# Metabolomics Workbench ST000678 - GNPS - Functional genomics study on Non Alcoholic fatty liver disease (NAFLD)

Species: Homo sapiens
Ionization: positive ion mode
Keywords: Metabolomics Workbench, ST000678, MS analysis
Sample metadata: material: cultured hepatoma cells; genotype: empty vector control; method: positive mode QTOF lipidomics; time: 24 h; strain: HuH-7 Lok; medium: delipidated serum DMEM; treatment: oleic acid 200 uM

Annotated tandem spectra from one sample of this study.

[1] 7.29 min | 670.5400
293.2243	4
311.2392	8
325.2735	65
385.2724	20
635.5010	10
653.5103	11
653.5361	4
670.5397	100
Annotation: Lipid: DG 17:1_22:6 (C42H68O5, [M+NH4]+).
Peak formulas, by exact mass: m/z 325.2735 C20H37O3+; m/z 385.2724 C25H37O3+; m/z 635.5010 C42H67O4+ (H2O + NH3 lost); m/z 653.5103 C42H69O5+ (NH3 lost); m/z 670.5397 C42H72NO5+ (precursor)

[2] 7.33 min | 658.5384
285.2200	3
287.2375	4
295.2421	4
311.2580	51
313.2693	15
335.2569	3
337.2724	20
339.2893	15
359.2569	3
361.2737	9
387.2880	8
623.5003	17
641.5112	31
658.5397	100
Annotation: DG 38:6, C41H68O5, [M+NH4]+; diacylglycerol by its class-specific fragments.
Peak formulas, by exact mass: m/z 285.2200 C20H29O+; m/z 287.2375 C20H31O+; m/z 295.2421 C22H31+; m/z 311.2580 C19H35O3+; m/z 335.2569 C21H35O3+; m/z 337.2724 C21H37O3+; m/z 339.2893 C21H39O3+; m/z 359.2569 C23H35O3+; m/z 361.2737 C23H37O3+; m/z 387.2880 C25H39O3+; m/z 623.5003 C41H67O4+ (H2O + NH3 lost); m/z 641.5112 C41H69O5+ (NH3 lost); m/z 658.5397 C41H72NO5+ (precursor)

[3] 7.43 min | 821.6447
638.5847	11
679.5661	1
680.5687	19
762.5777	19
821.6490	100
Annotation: Likely formula C46H91N2O6P ([M+Na]+, ion C46H91N2NaO6P+). (p = 0.97).
Peak formulas, by exact mass: m/z 680.5687 C39H80NNaO4P+; m/z 762.5777 C43H82NNaO6P+ (C3H9N lost); m/z 821.6490 C46H91N2NaO6P+ (precursor)

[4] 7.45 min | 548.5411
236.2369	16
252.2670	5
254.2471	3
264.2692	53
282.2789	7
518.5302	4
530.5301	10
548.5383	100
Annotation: Composition C36H70NO2+; not identified further. Class: Sphingolipids. (p = 1.00).
Peak formulas, by exact mass: m/z 236.2369 C16H30N+; m/z 252.2670 C17H34N+; m/z 254.2471 C16H32NO+; m/z 264.2692 C18H34N+; m/z 282.2789 C18H36NO+; m/z 518.5302 C35H68NO+ (CH2O lost); m/z 530.5301 C36H68NO+ (H2O lost); m/z 548.5383 C36H70NO2+ (precursor)

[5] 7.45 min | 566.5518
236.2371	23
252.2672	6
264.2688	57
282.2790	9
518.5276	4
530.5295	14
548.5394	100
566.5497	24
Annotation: Fragments are those of a ceramide. Mass fits Cer 36:1;O2, C36H71NO3, as [M+H]+.
Peak formulas, by exact mass: m/z 236.2371 C16H30N+; m/z 252.2672 C17H34N+; m/z 264.2688 C18H34N+; m/z 282.2790 C18H36NO+; m/z 518.5276 C35H68NO+ (CH4O2 lost); m/z 530.5295 C36H68NO+ (2 H2O lost); m/z 548.5394 C36H70NO2+ (H2O lost); m/z 566.5497 C36H72NO3+ (precursor)

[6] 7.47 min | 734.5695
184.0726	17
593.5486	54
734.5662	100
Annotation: Composition C40H81NO8P+; not identified further. Class: Glycerophospholipids. (p = 0.99).
Peak formulas, by exact mass: m/z 184.0726 C5H15NO4P+; m/z 593.5486 C38H73O4+; m/z 734.5662 C40H81NO8P+ (precursor)

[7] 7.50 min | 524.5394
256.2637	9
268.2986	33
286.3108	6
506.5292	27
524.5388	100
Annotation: Likely formula C34H69NO2 ([M+H]+, ion C34H70NO2+). (p = 0.99).
Chance of each structure for C34H69NO2 [M+H]+: N-[(2S,3R)-3-hydroxyoctadecan-2-yl]hexadecanamide, CCCCCCCCCCCCCCCC(=O)NC(C)C(O)CCCCCCCCCCCCCCC (0.30); none of these (0.70)
Peak formulas, by exact mass: m/z 256.2637 C16H34NO+; m/z 268.2986 C18H38N+; m/z 286.3108 C18H40NO+; m/z 506.5292 C34H68NO+ (H2O lost); m/z 524.5388 C34H70NO2+ (precursor)

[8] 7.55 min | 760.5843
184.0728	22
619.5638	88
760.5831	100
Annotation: Composition C42H83NO8P+; not identified further. Class: Glycerophospholipids. (p = 0.99).
Peak formulas, by exact mass: m/z 184.0728 C5H15NO4P+; m/z 619.5638 C40H75O4+; m/z 760.5831 C42H83NO8P+ (precursor)
